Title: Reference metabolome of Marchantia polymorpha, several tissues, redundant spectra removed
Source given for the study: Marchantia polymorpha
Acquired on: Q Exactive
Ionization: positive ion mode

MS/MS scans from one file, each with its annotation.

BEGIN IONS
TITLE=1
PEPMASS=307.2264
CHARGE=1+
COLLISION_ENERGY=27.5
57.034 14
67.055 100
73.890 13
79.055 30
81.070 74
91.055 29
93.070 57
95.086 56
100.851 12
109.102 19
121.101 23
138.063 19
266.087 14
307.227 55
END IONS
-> Composition C19H31O3+; not identified further. Estimated probability 1.00.
Fragment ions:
- 307.227: C19H31O3+ precursor
- 121.101: C9H13+
- 109.102: C8H13+
- 95.086: C7H11+
- 93.070: C7H9+
- 91.055: C7H7+
- 81.070: C6H9+
- 79.055: C6H7+
- 67.055: C5H7+
- 57.034: C3H5O+

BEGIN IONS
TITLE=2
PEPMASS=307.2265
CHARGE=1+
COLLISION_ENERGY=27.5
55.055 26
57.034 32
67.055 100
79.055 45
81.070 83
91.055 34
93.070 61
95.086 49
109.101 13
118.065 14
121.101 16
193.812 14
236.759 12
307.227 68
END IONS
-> Composition C19H31O3+; not identified further. Estimated probability 1.00.
Fragment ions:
- 307.227: C19H31O3+ precursor
- 121.101: C9H13+
- 109.101: C8H13+
- 95.086: C7H11+
- 93.070: C7H9+
- 91.055: C7H7+
- 81.070: C6H9+
- 79.055: C6H7+
- 67.055: C5H7+
- 57.034: C3H5O+
- 55.055: C4H7+

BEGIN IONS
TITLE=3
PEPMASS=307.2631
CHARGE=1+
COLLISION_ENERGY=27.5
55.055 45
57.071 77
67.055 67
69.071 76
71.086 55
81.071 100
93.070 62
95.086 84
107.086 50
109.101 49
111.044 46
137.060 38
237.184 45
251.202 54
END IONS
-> Composition C20H35O2+; not identified further. Estimated probability 1.00.
Fragment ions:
- 251.202: C16H27O2+ loss of C4H8
- 137.060: C8H9O2+
- 111.044: C6H7O2+
- 109.101: C8H13+
- 107.086: C8H11+
- 95.086: C7H11+
- 93.070: C7H9+
- 81.071: C6H9+
- 71.086: C5H11+
- 69.071: C5H9+
- 67.055: C5H7+
- 57.071: C4H9+
- 55.055: C4H7+

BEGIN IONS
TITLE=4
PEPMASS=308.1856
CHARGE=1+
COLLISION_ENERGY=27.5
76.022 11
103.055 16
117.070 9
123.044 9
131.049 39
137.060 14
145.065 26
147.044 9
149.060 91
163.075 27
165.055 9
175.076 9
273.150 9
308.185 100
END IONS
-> Composition C17H26NO4+; not identified further. Estimated probability 0.99.
Fragment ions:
- 308.185: C17H26NO4+ precursor
- 273.150: C17H21O3+ loss of H2O + NH3
- 175.076: C11H11O2+
- 165.055: C9H9O3+
- 163.075: C10H11O2+
- 149.060: C9H9O2+
- 147.044: C9H7O2+
- 145.065: C10H9O+
- 137.060: C8H9O2+
- 131.049: C9H7O+
- 123.044: C7H7O2+
- 117.070: C9H9+
- 103.055: C8H7+

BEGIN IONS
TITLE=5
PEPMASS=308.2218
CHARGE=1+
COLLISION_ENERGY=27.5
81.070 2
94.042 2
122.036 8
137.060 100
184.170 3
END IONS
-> Composition C18H30NO3+; not identified further. Likely class: Phenols. Estimated probability 1.00.
Fragment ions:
- 137.060: C8H9O2+

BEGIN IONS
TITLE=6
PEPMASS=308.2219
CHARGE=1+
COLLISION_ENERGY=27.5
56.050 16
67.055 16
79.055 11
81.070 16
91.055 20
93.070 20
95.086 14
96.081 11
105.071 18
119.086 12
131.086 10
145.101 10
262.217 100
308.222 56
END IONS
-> C18H30NO3+; most likely C18H29NO3 as [M+H]+. No structure assigned. Estimated probability 0.84.
Fragment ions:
- 308.222: C18H30NO3+ precursor
- 262.217: C17H28NO+ loss of CH2O2
- 145.101: C11H13+
- 131.086: C10H11+
- 119.086: C9H11+
- 105.071: C8H9+
- 96.081: C6H10N+
- 95.086: C7H11+
- 93.070: C7H9+
- 91.055: C7H7+
- 81.070: C6H9+
- 79.055: C6H7+
- 67.055: C5H7+
- 56.050: C3H6N+

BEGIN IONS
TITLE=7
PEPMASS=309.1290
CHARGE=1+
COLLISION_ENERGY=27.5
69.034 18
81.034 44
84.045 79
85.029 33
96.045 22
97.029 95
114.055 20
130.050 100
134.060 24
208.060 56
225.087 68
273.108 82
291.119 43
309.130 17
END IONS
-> C11H21N2O8+; most likely C11H20N2O8 as [M+H]+. No structure assigned. Likely class: Carboxylic acids and derivatives. Estimated probability 0.96.
Structure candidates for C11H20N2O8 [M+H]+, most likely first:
- NC(=O)CCC(NCC(=O)C(O)C(O)C(O)CO)C(=O)O 45%
- NC(=O)CCC(NC(C=O)C(O)C(O)C(O)CO)C(=O)O (in silico) 3%
- not listed 52%
Fragment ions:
- 309.130: C11H21N2O8+ precursor
- 291.119: C11H19N2O7+ loss of H2O
- 273.108: C11H17N2O6+ loss of 2 H2O
- 134.060: C8H8NO+
- 130.050: C5H8NO3+
- 114.055: C5H8NO2+
- 97.029: C5H5O2+
- 96.045: C5H6NO+
- 85.029: C4H5O2+
- 84.045: C4H6NO+
- 81.034: C5H5O+
- 69.034: C4H5O+

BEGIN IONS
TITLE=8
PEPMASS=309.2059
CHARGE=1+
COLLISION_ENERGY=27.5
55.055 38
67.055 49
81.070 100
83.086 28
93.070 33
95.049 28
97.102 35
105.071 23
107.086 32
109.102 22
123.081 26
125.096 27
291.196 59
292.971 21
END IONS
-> Composition C18H29O4+; not identified further. Estimated probability 0.99.
Fragment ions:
- 291.196: C18H27O3+ loss of H2O
- 125.096: C8H13O+
- 123.081: C8H11O+
- 109.102: C8H13+
- 107.086: C8H11+
- 105.071: C8H9+
- 97.102: C7H13+
- 95.049: C6H7O+
- 93.070: C7H9+
- 83.086: C6H11+
- 81.070: C6H9+
- 67.055: C5H7+
- 55.055: C4H7+

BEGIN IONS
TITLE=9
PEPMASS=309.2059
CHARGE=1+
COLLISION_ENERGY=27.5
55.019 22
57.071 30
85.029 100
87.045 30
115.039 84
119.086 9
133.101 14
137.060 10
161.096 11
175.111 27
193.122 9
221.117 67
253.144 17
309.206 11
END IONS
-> C18H29O4+; most likely C18H28O4 as [M+H]+. No structure assigned. Estimated probability 0.81.
Fragment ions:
- 309.206: C18H29O4+ precursor
- 253.144: C14H21O4+ loss of C4H8
- 221.117: C13H17O3+ loss of C5H12O
- 193.122: C12H17O2+
- 175.111: C12H15O+
- 161.096: C11H13O+
- 137.060: C8H9O2+
- 133.101: C10H13+
- 119.086: C9H11+
- 115.039: C5H7O3+
- 87.045: C4H7O2+
- 85.029: C4H5O2+
- 57.071: C4H9+
- 55.019: C3H3O+

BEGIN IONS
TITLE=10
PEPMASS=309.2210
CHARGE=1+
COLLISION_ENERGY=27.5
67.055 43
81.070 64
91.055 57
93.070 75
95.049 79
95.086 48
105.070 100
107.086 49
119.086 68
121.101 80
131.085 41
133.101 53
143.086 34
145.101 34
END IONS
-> Composition C22H29O+; not identified further. Estimated probability 0.97.
Structure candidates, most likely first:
- CC(C=CC=C(C)C=CC1C(C)=CC(O)CC1(C)C)=CC=CC=O as [M+H-H2O]+ 19%
- CC(C=CC=C(C)C=CC=CC1=C(C)C=CCC1(C)C)=CC=O as [M+H]+ 11%
- 2,6,11,15-tetramethyloctadeca-2,4,6,8,10,12,14,16-octaenal, CC=CC(C)=CC=CC(C)=CC=CC=C(C)C=CC=C(C)C=O as [M+H]+ 4%
- not listed 66%
Fragment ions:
- 145.101: C11H13+
- 143.086: C11H11+
- 133.101: C10H13+
- 131.085: C10H11+
- 121.101: C9H13+
- 119.086: C9H11+
- 107.086: C8H11+
- 105.070: C8H9+
- 95.086: C7H11+
- 95.049: C6H7O+
- 93.070: C7H9+
- 91.055: C7H7+
- 81.070: C6H9+
- 67.055: C5H7+

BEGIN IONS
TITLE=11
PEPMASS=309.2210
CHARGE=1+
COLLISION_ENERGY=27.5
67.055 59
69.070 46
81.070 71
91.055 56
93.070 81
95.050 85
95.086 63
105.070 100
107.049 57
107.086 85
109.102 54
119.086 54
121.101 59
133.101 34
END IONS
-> Composition C22H29O+; not identified further. Estimated probability 0.97.
Structure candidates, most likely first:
- CC(C=CC=C(C)C=CC1C(C)=CC(O)CC1(C)C)=CC=CC=O as [M+H-H2O]+ 19%
- CC(C=CC=C(C)C=CC=CC1=C(C)C=CCC1(C)C)=CC=O as [M+H]+ 11%
- 2,6,11,15-tetramethyloctadeca-2,4,6,8,10,12,14,16-octaenal, CC=CC(C)=CC=CC(C)=CC=CC=C(C)C=CC=C(C)C=O as [M+H]+ 4%
- not listed 66%
Fragment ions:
- 133.101: C10H13+
- 121.101: C9H13+
- 119.086: C9H11+
- 109.102: C8H13+
- 107.086: C8H11+
- 107.049: C7H7O+
- 105.070: C8H9+
- 95.086: C7H11+
- 95.050: C6H7O+
- 93.070: C7H9+
- 91.055: C7H7+
- 81.070: C6H9+
- 69.070: C5H9+
- 67.055: C5H7+

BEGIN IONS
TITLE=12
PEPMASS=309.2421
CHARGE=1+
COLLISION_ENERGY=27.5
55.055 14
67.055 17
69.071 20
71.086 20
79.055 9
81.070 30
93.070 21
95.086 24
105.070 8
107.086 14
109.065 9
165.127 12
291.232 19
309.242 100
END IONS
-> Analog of FA 18:3;O; mass difference +14.0157, +CH2. 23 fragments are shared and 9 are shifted. That gives C19H32O3 ([M+H]+). Probably one more CH2 (methylated form or homolog); the site is not known. The link is tentative.
Fragment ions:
- 309.242: C19H33O3+ precursor
- 165.127: C11H17O+
- 109.065: C7H9O+
- 107.086: C8H11+
- 105.070: C8H9+
- 95.086: C7H11+
- 93.070: C7H9+
- 81.070: C6H9+
- 79.055: C6H7+
- 71.086: C5H11+
- 69.071: C5H9+
- 67.055: C5H7+
- 55.055: C4H7+

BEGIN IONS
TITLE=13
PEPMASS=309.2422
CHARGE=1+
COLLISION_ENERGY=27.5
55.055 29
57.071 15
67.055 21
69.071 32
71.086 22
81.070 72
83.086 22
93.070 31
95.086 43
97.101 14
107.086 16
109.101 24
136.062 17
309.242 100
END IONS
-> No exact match. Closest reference: MG 18:1 ([M+H-H2O]+ 339.2894), shifted by -30.0470 (-C2H6). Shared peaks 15, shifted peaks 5. That gives C19H33O3+. The link is tentative.
Fragment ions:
- 309.242: C19H33O3+ precursor
- 109.101: C8H13+
- 107.086: C8H11+
- 97.101: C7H13+
- 95.086: C7H11+
- 93.070: C7H9+
- 83.086: C6H11+
- 81.070: C6H9+
- 71.086: C5H11+
- 69.071: C5H9+
- 67.055: C5H7+
- 57.071: C4H9+
- 55.055: C4H7+

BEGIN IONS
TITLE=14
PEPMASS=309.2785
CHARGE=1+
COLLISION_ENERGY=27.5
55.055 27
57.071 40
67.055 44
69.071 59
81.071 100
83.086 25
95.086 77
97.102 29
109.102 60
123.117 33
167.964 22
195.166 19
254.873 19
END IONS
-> Composition C20H37O2+; not identified further. Likely class: Fatty Acyls. Estimated probability 1.00.
Fragment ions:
- 123.117: C9H15+
- 109.102: C8H13+
- 97.102: C7H13+
- 95.086: C7H11+
- 83.086: C6H11+
- 81.071: C6H9+
- 69.071: C5H9+
- 67.055: C5H7+
- 57.071: C4H9+
- 55.055: C4H7+

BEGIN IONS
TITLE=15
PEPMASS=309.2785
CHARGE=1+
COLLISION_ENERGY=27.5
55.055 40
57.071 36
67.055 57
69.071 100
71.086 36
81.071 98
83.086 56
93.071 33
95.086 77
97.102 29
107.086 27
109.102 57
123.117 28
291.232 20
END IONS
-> Composition C20H37O2+; not identified further. Likely class: Fatty Acyls. Estimated probability 1.00.
Fragment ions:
- 123.117: C9H15+
- 109.102: C8H13+
- 107.086: C8H11+
- 97.102: C7H13+
- 95.086: C7H11+
- 93.071: C7H9+
- 83.086: C6H11+
- 81.071: C6H9+
- 71.086: C5H11+
- 69.071: C5H9+
- 67.055: C5H7+
- 57.071: C4H9+
- 55.055: C4H7+

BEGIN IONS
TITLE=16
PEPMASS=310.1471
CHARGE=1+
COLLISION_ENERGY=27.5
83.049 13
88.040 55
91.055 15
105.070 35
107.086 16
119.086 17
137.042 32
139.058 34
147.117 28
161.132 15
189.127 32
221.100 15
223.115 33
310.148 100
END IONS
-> Composition C16H24NO3S+; not identified further. Estimated probability 0.97.
Fragment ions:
- 310.148: C16H24NO3S+ precursor
- 223.115: C13H19OS+ loss of C3H5NO2
- 221.100: C13H17OS+ loss of C3H7NO2
- 161.132: C12H17+
- 147.117: C11H15+
- 139.058: C8H11S+
- 137.042: C8H9S+
- 119.086: C9H11+
- 107.086: C8H11+
- 105.070: C8H9+
- 91.055: C7H7+
- 88.040: C3H6NO2+
- 83.049: C5H7O+

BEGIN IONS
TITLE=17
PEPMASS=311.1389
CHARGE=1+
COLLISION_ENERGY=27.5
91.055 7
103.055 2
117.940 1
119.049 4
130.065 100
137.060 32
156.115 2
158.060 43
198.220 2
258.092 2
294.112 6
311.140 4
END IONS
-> C18H19N2O3+; most likely C18H18N2O3 as [M+H]+. No structure assigned. Estimated probability 0.95.
Structure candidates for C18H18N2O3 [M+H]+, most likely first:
- O=C(CNCCc1ccc(O)c(O)c1)c1c[nH]c2ccccc12 (in silico) 5%
- N-[2-(3,4-dihydroxyphenyl)ethyl]-2-(1H-indol-3-yl)acetamide, O=C(Cc1c[nH]c2ccccc12)NCCc1ccc(O)c(O)c1 (in silico) 5%
- not listed 90%
Fragment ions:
- 311.140: C18H19N2O3+ precursor
- 158.060: C10H8NO+
- 137.060: C8H9O2+
- 130.065: C9H8N+
- 91.055: C7H7+

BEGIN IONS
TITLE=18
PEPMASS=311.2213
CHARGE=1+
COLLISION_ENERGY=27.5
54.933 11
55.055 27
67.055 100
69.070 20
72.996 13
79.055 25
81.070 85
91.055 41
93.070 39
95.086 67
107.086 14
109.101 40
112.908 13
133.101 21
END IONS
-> Composition C18H31O4+; not identified further. Estimated probability 1.00.
Structure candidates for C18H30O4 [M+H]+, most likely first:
- Sterebin A, CC(=O)C=CC1C(C)(O)C(O)C(O)C2C(C)(C)CCCC21C 23%
- not listed 77%
Fragment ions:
- 133.101: C10H13+
- 109.101: C8H13+
- 107.086: C8H11+
- 95.086: C7H11+
- 93.070: C7H9+
- 91.055: C7H7+
- 81.070: C6H9+
- 79.055: C6H7+
- 69.070: C5H9+
- 67.055: C5H7+
- 55.055: C4H7+

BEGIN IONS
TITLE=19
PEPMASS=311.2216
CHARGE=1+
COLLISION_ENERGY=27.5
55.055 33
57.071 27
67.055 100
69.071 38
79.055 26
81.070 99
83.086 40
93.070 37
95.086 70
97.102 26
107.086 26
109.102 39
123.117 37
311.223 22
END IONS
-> Composition C18H31O4+; not identified further. Estimated probability 1.00.
Structure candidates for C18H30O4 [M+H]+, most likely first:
- Sterebin A, CC(=O)C=CC1C(C)(O)C(O)C(O)C2C(C)(C)CCCC21C 23%
- not listed 77%
Fragment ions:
- 311.223: C18H31O4+ precursor
- 123.117: C9H15+
- 109.102: C8H13+
- 107.086: C8H11+
- 97.102: C7H13+
- 95.086: C7H11+
- 93.070: C7H9+
- 83.086: C6H11+
- 81.070: C6H9+
- 79.055: C6H7+
- 69.071: C5H9+
- 67.055: C5H7+
- 57.071: C4H9+
- 55.055: C4H7+

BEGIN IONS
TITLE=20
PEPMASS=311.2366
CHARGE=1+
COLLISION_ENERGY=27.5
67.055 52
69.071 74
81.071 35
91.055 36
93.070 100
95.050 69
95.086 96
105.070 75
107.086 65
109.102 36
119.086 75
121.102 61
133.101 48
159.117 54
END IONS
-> Composition C22H31O+; not identified further. Estimated probability 0.99.
Structure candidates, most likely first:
- Desogestrel, C#CC1(O)CCC2C3CCC4=CCCCC4C3C(=C)CC21CC as [M+H]+ 7%
- CC(C=CC=C(C)C1=CC2=C(C)CCCC2(C)CCC1)=CC=O as [M+H]+ 7%
- CC(C=CC=C(C)C1=CC2=C(CCC1)CCCC2(C)C)=CC=O as [M+H]+ 6%
- CC12Cc3cocc3CC1CCC1C2CCC2(C)C1CCC2(C)O as [M+H-H2O]+ 4%
- not listed 76%
Fragment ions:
- 159.117: C12H15+
- 133.101: C10H13+
- 121.102: C9H13+
- 119.086: C9H11+
- 109.102: C8H13+
- 107.086: C8H11+
- 105.070: C8H9+
- 95.086: C7H11+
- 95.050: C6H7O+
- 93.070: C7H9+
- 91.055: C7H7+
- 81.071: C6H9+
- 69.071: C5H9+
- 67.055: C5H7+
